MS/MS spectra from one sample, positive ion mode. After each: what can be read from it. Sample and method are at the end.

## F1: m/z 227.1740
strong (>30%): 227.175 [precursor]
medium (5-30%): 100.112 [C6H14N+] 209.164 [C12H21N2O+ loss of H2O]
weak (<5%): 96.080 [C6H10N+] 113.107 114.091 [C6H12NO+] 171.116 209.133
Call: Ion C12H23N2O2+, likely [M+H]+ of C12H22N2O2; structure open. RT = 1183 s.
Chance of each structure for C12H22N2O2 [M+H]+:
  1,8-diazacyclotetradeca-7,14-diene-7,14-diol, OC1=NCCCCCC(O)=NCCCCC1: 41%
  1,8-diazacyclotetradecane-2,7-dione, O=C1CCCCC(=O)NCCCCCCN1: 11%
  6-(3,4,5,6-tetrahydro-2H-azepin-7-ylamino)hexanoic acid, O=C(O)CCCCCNC1=NCCCCC1: 6%
  none of these: 42%

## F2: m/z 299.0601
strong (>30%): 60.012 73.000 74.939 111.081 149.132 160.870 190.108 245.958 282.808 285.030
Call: Unknown. RT = 1204 s

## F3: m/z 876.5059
strong (>30%): 177.091 [C11H13O2+] 195.101 [C11H15O3+] 213.111 [C11H17O4+] 257.153 [C17H21O2+] 275.163 [C17H23O3+]
medium (5-30%): 121.065 139.075 [C8H11O2+] 149.096 [C10H13O+] 161.096 [C11H13O+] 167.106 [C10H15O2+] 169.121 [C10H17O2+] 179.105 [C11H15O2+] 183.101 [C10H15O3+] 191.106 [C12H15O2+] 209.116 [C12H17O3+] 259.169 [C17H23O2+] 293.136 335.148 [C18H23O6+]
Call: [M+NH4]+ of C47H70O14. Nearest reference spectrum pectenotoxin 2, C12CC(C3(O)OCCC(C)C3O)OC1C=CC(C)=CC(C)CC1(C)CCC(O1)C13CCC(C)(CC(O1)C1OC(C)(CC1=O)C(O)C1CCC4(CCCC(O4)C(C)C(=O)O2)O1)O3; the fit is partial, so an isomer is as likely. Compound class: Phenylpropanoids and polyketides > Macrolides and analogues. RT = 1192 s

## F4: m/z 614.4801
strong (>30%): 59.049 [C3H7O+] 115.111 [C7H15O+] 117.090 [C6H13O2+] 173.153 [C10H21O2+]
medium (5-30%): 57.070 [C4H9+] 89.059 [C4H9O2+] 101.096 [C6H13O+] 133.085 [C6H13O3+] 177.112 [C8H17O4+]
weak (<5%): 71.085 85.101 175.133 231.196 239.143 243.138 322.113 499.198 529.745
Call: Ion C31H68NO10+, likely [M+NH4]+ of C31H64O10; structure open. Class: Organooxygen compounds. RT = 1170 s.
Chance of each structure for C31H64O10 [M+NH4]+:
  CCCCOCC(C)OCC(C)OCC(C)OCC(C)OCC(C)OCC(C)OCC(C)OCC(C)OCC(C)O: 46%
  CCCCOC(C)COC(C)COC(C)COC(C)COC(C)COC(C)COC(C)COC(C)COC(C)CO: 9%
  none of these: 45%

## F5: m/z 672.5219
strong (>30%): 59.049 [C3H7O+] 115.111 [C7H15O+] 117.090 [C6H13O2+] 173.153 [C10H21O2+]
medium (5-30%): 57.070 [C4H9+] 89.060 [C4H9O2+] 101.096 [C6H13O+] 175.133 [C9H19O3+]
weak (<5%): 97.101 [C7H13+] 149.096 184.075 [C12H10NO+] 231.196 251.185 353.171 385.308 529.483 654.418 659.028
Call: Ion C34H74NO11+, likely [M+NH4]+ of C34H70O11; structure open. Class: Organooxygen compounds. RT = 1197 s.
Chance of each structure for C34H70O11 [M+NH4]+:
  CCCCOC(C)COC(C)COC(C)COC(C)COC(C)COC(C)COC(C)COC(C)COC(C)COC(C)CO: 20%
  CCCCOCC(C)OCC(C)OCC(C)OCC(C)OCC(C)OCC(C)OCC(C)OCC(C)OCC(C)OCC(C)O (in silico): 18%
  none of these: 62%

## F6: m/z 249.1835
strong (>30%): 150.067 [C9H10O2+•] 160.124 [C12H16+•] 161.096 [C11H13O+ loss of C5H12O] 249.184 [precursor]
medium (5-30%): 133.101 [C10H13+] 176.119 [C12H16O+•]
weak (<5%): 135.080 151.112 175.111 175.147 189.126 193.121 203.144 207.137 217.121 221.138 231.136 231.172
Call: Composition C16H25O2+; not identified further. RT = 1191 s

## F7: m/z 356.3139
strong (>30%): 127.111 [C8H15O+] 212.200 [C13H26NO+]
medium (5-30%): 97.101 [C7H13+] 109.101 [C8H13+] 111.116 [C8H15+] 145.122 [C8H17O2+] 177.163 [C13H21+] 195.174 [C13H23O+] 213.184 [C13H25O2+] 228.195 [C13H26NO2+] 230.211 [C13H28NO2+] 339.289 [C21H39O3+ loss of NH3] 356.316 [precursor]
weak (<5%): 71.049 [C4H7O+] 83.085 95.085 [C7H11+] 175.148 [C13H19+] 193.158 [C13H21O+]
Call: Composition C21H42NO3+; not identified further. RT = 1191 s

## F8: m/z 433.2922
strong (>30%): 143.070 [C7H11O3+]
medium (5-30%): 83.049 [C5H7O+] 95.085 [C7H11+] 119.085 [C9H11+] 121.101 [C9H13+] 125.059 [C7H9O2+] 133.101 [C10H13+] 135.116 [C10H15+] 175.147 [C13H19+] 433.296 [precursor]
weak (<5%): 107.085 [C8H11+] 109.101 [C8H13+] 147.116 [C11H15+] 161.132 [C12H17+] 199.147 [C15H19+] 235.168 [C15H23O2+] 273.221 [C19H29O+] 291.231 [C19H31O2+]
Call: Composition C26H41O5+; not identified further. RT = 1180 s

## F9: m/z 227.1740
strong (>30%): 227.175 [precursor]
medium (5-30%): 100.112 [C6H14N+] 209.164 [C12H21N2O+ loss of H2O]
weak (<5%): 96.080 [C6H10N+] 113.107 114.091 [C6H12NO+] 135.116 157.101 171.116 185.133 199.111 209.134
Call: Composition C12H23N2O2+; not identified further. RT = 1178 s

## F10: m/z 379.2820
strong (>30%): 347.257 [C22H35O3+ loss of CH4O] 379.282 [precursor]
medium (5-30%): 73.064 [C4H9O+] 121.101 [C9H13+] 149.096 [C10H13O+] 151.111 [C10H15O+] 181.122 [C11H17O2+] 291.231 [C19H31O2+ loss of C4H8O2]
weak (<5%): 95.085 [C7H11+] 107.085 [C8H11+] 109.100 [C8H13+] 135.116 147.117 153.126 [C10H17O+] 163.111 [C11H15O+] 177.128 319.265 329.246
Call: Composition C23H39O4+; not identified further. RT = 1199 s

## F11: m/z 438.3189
strong (>30%): 153.127 [C10H17O+] 161.132 [C12H17+] 283.241 318.278 [C21H36NO+] 325.252 [C23H33O+] 343.262 [C23H35O2+ loss of C2H9NO3] 360.289 [C23H38NO2+ loss of C2H6O3] 361.273 [C23H37O3+ loss of C2H7NO2] 378.299 [C23H40NO3+ loss of C2H4O2] 402.299 [C25H40NO3+ loss of 2 H2O] 420.310 [C25H42NO4+ loss of H2O]
medium (5-30%): 121.101 [C9H13+] 135.116 [C10H15+] 149.096 [C10H13O+] 179.142 [C12H19O+] 199.147 [C15H19+] 203.143 [C14H19O+] 379.283 [C23H39O4+ loss of C2H5NO]
Call: Composition C25H44NO5+; not identified further. RT = 1167 s

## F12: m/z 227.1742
strong (>30%): 227.175 [precursor]
medium (5-30%): 100.112 [C6H14N+] 209.164 [C12H21N2O+ loss of H2O]
weak (<5%): 96.080 [C6H10N+] 114.091 [C6H12NO+] 209.133
Call: Ion C12H23N2O2+, likely [M+H]+ of C12H22N2O2; structure open. RT = 1209 s.
Chance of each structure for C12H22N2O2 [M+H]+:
  1,8-diazacyclotetradeca-7,14-diene-7,14-diol, OC1=NCCCCCC(O)=NCCCCC1: 41%
  1,8-diazacyclotetradecane-2,7-dione, O=C1CCCCC(=O)NCCCCCCN1: 11%
  6-(3,4,5,6-tetrahydro-2H-azepin-7-ylamino)hexanoic acid, O=C(O)CCCCCNC1=NCCCCC1: 6%
  none of these: 42%

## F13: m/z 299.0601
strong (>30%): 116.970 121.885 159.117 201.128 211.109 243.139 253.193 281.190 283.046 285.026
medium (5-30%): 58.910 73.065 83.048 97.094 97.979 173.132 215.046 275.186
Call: Not annotated. RT = 1203 s

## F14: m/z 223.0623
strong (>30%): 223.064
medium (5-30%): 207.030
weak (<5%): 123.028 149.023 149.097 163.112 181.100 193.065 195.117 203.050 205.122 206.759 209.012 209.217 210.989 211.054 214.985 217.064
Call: No annotation. RT = 1205 s

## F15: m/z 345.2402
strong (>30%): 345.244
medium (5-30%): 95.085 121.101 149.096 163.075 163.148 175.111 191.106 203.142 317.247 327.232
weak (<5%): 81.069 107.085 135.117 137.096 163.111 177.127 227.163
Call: Not annotated. RT = 1177 s

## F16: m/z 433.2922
strong (>30%): 143.070 [C7H11O3+]
medium (5-30%): 83.049 [C5H7O+] 95.085 [C7H11+] 119.085 [C9H11+] 121.101 [C9H13+] 125.059 [C7H9O2+] 133.101 [C10H13+] 135.116 [C10H15+] 161.132 [C12H17+] 175.148 [C13H19+]
weak (<5%): 97.064 [C6H9O+] 107.085 109.101 [C8H13+] 147.117 [C11H15+] 159.116 [C12H15+] 173.132 [C13H17+] 199.147 [C15H19+] 273.221
Call: Composition C26H41O5+; not identified further. RT = 1168 s

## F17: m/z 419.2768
strong (>30%): 151.111 [C10H15O+] 179.106 [C11H15O2+] 419.277 [precursor]
medium (5-30%): 137.096 [C9H13O+] 151.075 [C9H11O2+] 207.137 [C13H19O2+] 209.116 [C12H17O3+] 211.132 [C12H19O3+] 235.132 [C14H19O3+] 387.253 [C24H35O4+ loss of CH4O] 401.271
weak (<5%): 95.085 109.100 [C8H13+] 135.116 [C10H15+] 149.095 173.131 189.126 369.241 [C24H33O3+ loss of CH6O2]
Call: Composition C25H39O5+; not identified further. RT = 1179 s

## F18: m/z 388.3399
strong (>30%): 95.085 [C7H11+] 135.116 [C10H15+] 153.127 [C10H17O+] 163.133 [C8H19O3+]
medium (5-30%): 83.085 [C6H11+] 89.059 93.070 [C7H9+] 107.069 [C4H11O3+] 107.085 [C8H11+] 109.101 [C8H13+] 121.101 [C9H13+] 123.117 [C9H15+] 125.096 [C8H13O+] 137.059 [C8H9O2+] 149.132 [C11H17+] 180.110 191.179 [C14H23+] 209.189 [C14H25O+]
Call: Ion C22H46NO4+, likely [M+NH4]+ of C22H42O4; structure open. RT = 1206 s

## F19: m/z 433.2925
strong (>30%): 143.070 [C7H11O3+]
medium (5-30%): 83.049 [C5H7O+] 95.085 [C7H11+] 121.101 [C9H13+] 125.059 [C7H9O2+] 135.116 [C10H15+] 159.116 [C12H15+] 175.148 [C13H19+]
weak (<5%): 81.069 93.069 97.064 [C6H9O+] 107.085 [C8H11+] 109.101 119.085 [C9H11+] 133.101 [C10H13+] 147.116 161.132 [C12H17+] 199.147 [C15H19+]
Call: Composition C26H41O5+; not identified further. RT = 1167 s

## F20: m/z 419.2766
strong (>30%): 151.111 [C10H15O+] 179.106 [C11H15O2+]
medium (5-30%): 151.075 [C9H11O2+] 207.137 [C13H19O2+] 211.132 [C12H19O3+] 235.132 [C14H19O3+] 387.251 [C24H35O4+ loss of CH4O] 401.268 [C25H37O4+ loss of H2O]
weak (<5%): 137.096 163.111 181.122 189.126 209.117 221.153 231.137 249.147 369.241 419.280 [precursor]
Call: Composition C25H39O5+; not identified further. RT = 1197 s

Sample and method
Source given for the study: environmental samples
MS platform: LTQ Orbitrap Elite
Extract: solid phase extraction, PPL 200 mg
Material: bulk seawater dissolved organic matter
Study: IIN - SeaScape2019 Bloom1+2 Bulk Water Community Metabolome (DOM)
